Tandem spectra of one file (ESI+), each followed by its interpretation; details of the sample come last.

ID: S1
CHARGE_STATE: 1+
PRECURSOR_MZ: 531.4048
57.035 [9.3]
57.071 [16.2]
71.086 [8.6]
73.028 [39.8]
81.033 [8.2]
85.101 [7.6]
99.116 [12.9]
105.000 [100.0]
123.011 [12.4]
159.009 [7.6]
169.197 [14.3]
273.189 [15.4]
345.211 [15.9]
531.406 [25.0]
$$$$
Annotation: Likely formula C30H58O5S ([M+H]+, ion C30H59O5S+). Elutes at 25.1 min.
Peak assignments: 531.406: precursor | 345.211: C18H33O4S+ | 273.189: C15H29O2S+ | 123.011: C3H7O3S+ | 105.000: C3H5O2S+ | 99.116: C7H15+ | 85.101: C6H13+ | 81.033: C5H5O+ | 73.028: C3H5O2+ | 71.086: C5H11+ | 57.071: C4H9+
Possible structures for C30H58O5S [M+H]+ (probability): 0.30 Didodecyl 3,3'-sulphinylbispropionate, CCCCCCCCCCCCOC(=O)CC[S+]([O-])CCC(=O)OCCCCCCCCCCCC | 0.04 CCCCCCCCCCCCOC(=O)CCSCCC(=O)OCCCCCCC(O)CCCCC | 0.03 CCCCCCCCCCCCOC(=O)CCSCC(O)C(=O)OCCCCCCCCCCCC | 0.03 CCCCCCCCCCCCOC(=O)CCSCCC(=O)OCCCCCCCCCCCCO (in silico) | 0.60 none of these

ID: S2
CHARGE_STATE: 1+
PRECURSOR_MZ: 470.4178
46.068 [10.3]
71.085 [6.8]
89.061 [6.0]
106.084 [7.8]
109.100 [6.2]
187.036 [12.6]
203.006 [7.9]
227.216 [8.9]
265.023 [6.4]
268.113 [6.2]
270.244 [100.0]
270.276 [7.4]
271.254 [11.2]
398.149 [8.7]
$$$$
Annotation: Ion formula C28H56NO4+; adduct and structure open. Elutes at 25.8 min.
Peak assignments: 270.244: C16H32NO2+ | 109.100: C8H13+ | 71.085: C5H11+

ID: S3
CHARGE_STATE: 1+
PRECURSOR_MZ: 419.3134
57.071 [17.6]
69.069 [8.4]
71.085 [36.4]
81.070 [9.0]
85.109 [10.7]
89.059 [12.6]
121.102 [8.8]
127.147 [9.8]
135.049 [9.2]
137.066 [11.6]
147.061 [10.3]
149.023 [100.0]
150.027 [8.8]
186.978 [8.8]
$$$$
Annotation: Ion formula C26H43O4+; adduct and structure open. Elutes at 25.9 min.
Peak assignments: 149.023: C8H5O3+ | 121.102: C9H13+ | 81.070: C6H9+ | 71.085: C5H11+ | 69.069: C5H9+ | 57.071: C4H9+
Possible structures for C26H42O4 [M+H]+ (probability): 0.07 Maxacalcitol, C=C1C(=CC=C2CCCC3(C)C2CCC3C(C)OCCC(C)(C)O)CC(O)CC1O | 0.04 Octyl decyl phthalate, CCCCCCCCCCOC(=O)c1ccccc1C(=O)OCCCCCCCC | 0.03 Diisononyl phthalate, CC(C)CCCCCCOC(=O)c1ccccc1C(=O)OCCCCCCC(C)C | 0.86 none of these

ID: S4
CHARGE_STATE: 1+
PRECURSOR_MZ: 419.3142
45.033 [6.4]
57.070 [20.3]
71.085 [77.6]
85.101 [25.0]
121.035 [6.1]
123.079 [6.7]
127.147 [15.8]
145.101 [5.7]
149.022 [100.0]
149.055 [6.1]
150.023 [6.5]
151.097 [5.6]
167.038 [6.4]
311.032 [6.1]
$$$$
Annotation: Level 3: related to the [M+H]+ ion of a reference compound, CC(CC(=O)OCC=CCO)C1CCC2C3CCC4CC(O)CCC4(C)C3CCC12C, with -CH2 (-14.0157 Da). So [M+H]+ of C26H42O4. Reads as one CH2 fewer (demethylated form or lower homolog). Treat the relationship as a lead only. Elutes at 25.9 min.
Peak assignments: 149.022: C8H5O3+ | 127.147: C9H19+ | 85.101: C6H13+ | 71.085: C5H11+ | 57.070: C4H9+

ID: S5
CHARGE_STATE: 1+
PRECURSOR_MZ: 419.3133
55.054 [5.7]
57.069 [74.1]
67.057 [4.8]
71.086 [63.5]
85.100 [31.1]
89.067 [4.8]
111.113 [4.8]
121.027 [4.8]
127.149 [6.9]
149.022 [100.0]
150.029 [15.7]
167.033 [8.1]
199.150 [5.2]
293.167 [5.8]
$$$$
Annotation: [M+H]+ of C26H42O4. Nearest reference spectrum Diisononyl phthalate, CC(C)CCCCCCOC(=O)c1ccccc1C(=O)OCCCCCCC(C)C; the fit is partial, so an isomer is as likely. Ambiguous: Maxacalcitol (C=C1C(=CC=C2CCCC3(C)C2CCC3C(C)OCCC(C)(C)O)CC(O)CC1O) fits too. Elutes at 26.1 min.
Peak assignments: 149.022: C8H5O3+ | 121.027: C7H5O2+ | 85.100: C6H13+ | 71.086: C5H11+ | 57.069: C4H9+

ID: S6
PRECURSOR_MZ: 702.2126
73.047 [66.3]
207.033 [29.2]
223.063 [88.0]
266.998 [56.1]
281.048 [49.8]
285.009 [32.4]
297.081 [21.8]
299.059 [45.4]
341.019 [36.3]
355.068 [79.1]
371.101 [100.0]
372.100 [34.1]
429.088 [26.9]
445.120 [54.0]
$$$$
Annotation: Unknown. Elutes at 26.3 min.

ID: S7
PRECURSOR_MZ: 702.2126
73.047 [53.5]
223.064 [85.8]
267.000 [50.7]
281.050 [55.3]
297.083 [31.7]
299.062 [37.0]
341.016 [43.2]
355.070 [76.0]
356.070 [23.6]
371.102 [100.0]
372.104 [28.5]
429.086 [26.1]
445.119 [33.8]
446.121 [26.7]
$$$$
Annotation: Not annotated. Elutes at 26.3 min.

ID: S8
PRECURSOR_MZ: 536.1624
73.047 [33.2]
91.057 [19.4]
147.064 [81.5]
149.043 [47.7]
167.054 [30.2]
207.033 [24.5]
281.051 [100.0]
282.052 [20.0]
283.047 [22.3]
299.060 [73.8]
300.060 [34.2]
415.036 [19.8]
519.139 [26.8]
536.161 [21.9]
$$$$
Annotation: Unknown. Elutes at 26.3 min.

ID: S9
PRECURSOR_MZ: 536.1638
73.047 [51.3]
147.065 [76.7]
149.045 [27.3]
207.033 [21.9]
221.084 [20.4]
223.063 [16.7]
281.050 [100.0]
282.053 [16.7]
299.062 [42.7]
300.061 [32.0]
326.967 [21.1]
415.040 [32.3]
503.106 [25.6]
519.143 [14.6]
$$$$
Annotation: Unknown. Elutes at 26.4 min.

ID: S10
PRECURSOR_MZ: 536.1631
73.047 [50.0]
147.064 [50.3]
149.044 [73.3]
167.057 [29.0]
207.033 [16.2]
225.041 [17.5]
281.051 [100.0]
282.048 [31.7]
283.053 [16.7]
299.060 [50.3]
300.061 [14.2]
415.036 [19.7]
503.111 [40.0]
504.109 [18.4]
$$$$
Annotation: No annotation. Elutes at 26.5 min.

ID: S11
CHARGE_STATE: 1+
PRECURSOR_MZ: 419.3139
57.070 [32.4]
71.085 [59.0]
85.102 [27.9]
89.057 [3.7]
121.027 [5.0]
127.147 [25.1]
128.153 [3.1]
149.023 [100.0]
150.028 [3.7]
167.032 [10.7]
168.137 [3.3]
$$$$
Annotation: Formula only (level 4): C26H42O4, [M+H]+. Elutes at 26.5 min.
Peak assignments: 149.023: C8H5O3+ | 127.147: C9H19+ | 121.027: C7H5O2+ | 85.102: C6H13+ | 71.085: C5H11+ | 57.070: C4H9+

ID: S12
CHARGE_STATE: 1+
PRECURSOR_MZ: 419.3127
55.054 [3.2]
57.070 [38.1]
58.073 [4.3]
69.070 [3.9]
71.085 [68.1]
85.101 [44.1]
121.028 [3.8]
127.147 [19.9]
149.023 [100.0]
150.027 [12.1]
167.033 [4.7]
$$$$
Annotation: C26H43O4+ fits the precursor and fragments; [M+H]+ of C26H42O4. Structure not assigned. Elutes at 26.5 min.
Peak assignments: 167.033: C8H7O4+ | 149.023: C8H5O3+ | 127.147: C9H19+ | 85.101: C6H13+ | 71.085: C5H11+ | 57.070: C4H9+

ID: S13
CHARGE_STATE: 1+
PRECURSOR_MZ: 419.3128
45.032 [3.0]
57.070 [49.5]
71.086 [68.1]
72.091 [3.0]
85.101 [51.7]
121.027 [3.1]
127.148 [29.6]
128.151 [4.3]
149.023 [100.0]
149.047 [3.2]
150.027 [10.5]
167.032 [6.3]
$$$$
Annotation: Bis(3,5,5-trimethylhexyl) phthalate, C26H42O4, [M+H]+, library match (level 2). SMILES O(CCC(C)CC(C)(C)C)C(=O)c1ccccc1C(=O)OCCC(C)CC(C)(C)C A positional isomer or stereoisomer could give the same spectrum. Elutes at 26.6 min.
Peak assignments: 149.023: C8H5O3+ | 127.148: C9H19+ | 85.101: C6H13+ | 71.086: C5H11+ | 57.070: C4H9+

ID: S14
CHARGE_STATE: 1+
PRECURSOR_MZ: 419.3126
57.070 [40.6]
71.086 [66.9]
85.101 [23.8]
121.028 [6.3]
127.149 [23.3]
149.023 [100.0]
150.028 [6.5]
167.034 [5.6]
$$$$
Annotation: Putatively Diisononyl phthalate (C26H42O4, [M+H]+): CC(C)CCCCCCOC(=O)c1ccccc1C(=O)OCCCCCCC(C)C Regioisomers cannot be ruled out by MS2. Elutes at 26.8 min.
Peak assignments: 149.023: C8H5O3+ | 121.028: C7H5O2+ | 85.101: C6H13+ | 71.086: C5H11+ | 57.070: C4H9+

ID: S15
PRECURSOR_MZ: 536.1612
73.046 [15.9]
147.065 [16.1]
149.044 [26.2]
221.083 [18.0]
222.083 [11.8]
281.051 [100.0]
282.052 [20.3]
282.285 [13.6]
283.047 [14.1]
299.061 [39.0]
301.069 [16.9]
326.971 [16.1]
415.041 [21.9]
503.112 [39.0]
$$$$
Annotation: Unknown. Elutes at 26.8 min.

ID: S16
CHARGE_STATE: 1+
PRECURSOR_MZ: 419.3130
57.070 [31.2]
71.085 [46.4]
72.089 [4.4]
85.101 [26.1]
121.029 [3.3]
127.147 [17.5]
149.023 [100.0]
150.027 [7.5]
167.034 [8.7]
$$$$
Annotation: C26H42O4, seen as [M+H]+. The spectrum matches Diisononyl phthalate, CC(C)CCCCCCOC(=O)c1ccccc1C(=O)OCCCCCCC(C)C (MSI level 2). The isomer Maxacalcitol (C=C1C(=CC=C2CCCC3(C)C2CCC3C(C)OCCC(C)(C)O)CC(O)CC1O) fits about as well. Elutes at 26.8 min.
Peak assignments: 149.023: C8H5O3+ | 121.029: C7H5O2+ | 85.101: C6H13+ | 71.085: C5H11+ | 57.070: C4H9+

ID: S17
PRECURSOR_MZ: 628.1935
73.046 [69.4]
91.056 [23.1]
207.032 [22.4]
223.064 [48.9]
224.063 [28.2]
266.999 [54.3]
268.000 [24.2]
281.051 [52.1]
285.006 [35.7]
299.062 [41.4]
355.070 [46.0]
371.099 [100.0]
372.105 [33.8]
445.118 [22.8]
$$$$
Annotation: Not annotated. Elutes at 26.8 min.

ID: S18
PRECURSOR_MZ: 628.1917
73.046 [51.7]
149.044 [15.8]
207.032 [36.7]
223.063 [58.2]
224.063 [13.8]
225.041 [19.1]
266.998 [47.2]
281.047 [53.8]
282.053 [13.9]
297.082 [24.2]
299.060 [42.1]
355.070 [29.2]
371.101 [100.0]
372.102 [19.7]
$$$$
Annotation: No annotation. Elutes at 26.8 min.

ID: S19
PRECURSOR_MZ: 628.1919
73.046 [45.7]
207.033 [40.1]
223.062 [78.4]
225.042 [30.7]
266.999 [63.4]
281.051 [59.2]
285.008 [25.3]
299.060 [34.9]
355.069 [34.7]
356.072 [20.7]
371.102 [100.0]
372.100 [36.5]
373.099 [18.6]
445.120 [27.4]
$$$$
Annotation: Not annotated. Elutes at 26.8 min.

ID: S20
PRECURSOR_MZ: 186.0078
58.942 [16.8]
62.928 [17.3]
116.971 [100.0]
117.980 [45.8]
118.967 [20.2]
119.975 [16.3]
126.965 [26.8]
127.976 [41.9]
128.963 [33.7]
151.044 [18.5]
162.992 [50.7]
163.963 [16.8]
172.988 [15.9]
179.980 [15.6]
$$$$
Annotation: Unknown. Elutes at 26.9 min.

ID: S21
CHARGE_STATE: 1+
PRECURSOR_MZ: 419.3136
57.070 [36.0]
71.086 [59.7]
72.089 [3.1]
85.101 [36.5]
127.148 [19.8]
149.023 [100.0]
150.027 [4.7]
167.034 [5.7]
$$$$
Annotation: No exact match. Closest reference: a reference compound, CC(CC(=O)OCC=CCO)C1CCC2C3CCC4CC(O)CCC4(C)C3CCC12C ([M+H]+ 433.3312), shifted by -14.0157 (-CH2). So [M+H]+ of C26H42O4. Probably one CH2 fewer (demethylated form or lower homolog); the site is not known. The scaffold is a hypothesis. Elutes at 27.0 min.
Peak assignments: 167.034: C8H7O4+ | 149.023: C8H5O3+ | 127.148: C9H19+ | 85.101: C6H13+ | 71.086: C5H11+ | 57.070: C4H9+

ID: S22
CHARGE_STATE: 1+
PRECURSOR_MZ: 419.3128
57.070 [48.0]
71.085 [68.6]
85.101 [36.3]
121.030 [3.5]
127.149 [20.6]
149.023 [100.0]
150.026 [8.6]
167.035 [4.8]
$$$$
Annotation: [M+H]+ of Diisononyl phthalate (C26H42O4); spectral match. CC(C)CCCCCCOC(=O)c1ccccc1C(=O)OCCCCCCC(C)C Could also be Maxacalcitol (C=C1C(=CC=C2CCCC3(C)C2CCC3C(C)OCCC(C)(C)O)CC(O)CC1O). Elutes at 27.0 min.
Peak assignments: 149.023: C8H5O3+ | 85.101: C6H13+ | 71.085: C5H11+ | 57.070: C4H9+

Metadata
Sample origin: Nepenthes x ventrata
Mass spectrometer: Bruker Daltonics maXis series
Sample metadata: method: diluted 1:10 injection, positive mode; treatment: fed Drosophila melanogaster; extract: polar (methanol buffer); material: pitcher tissue; time: 72 h
Dataset: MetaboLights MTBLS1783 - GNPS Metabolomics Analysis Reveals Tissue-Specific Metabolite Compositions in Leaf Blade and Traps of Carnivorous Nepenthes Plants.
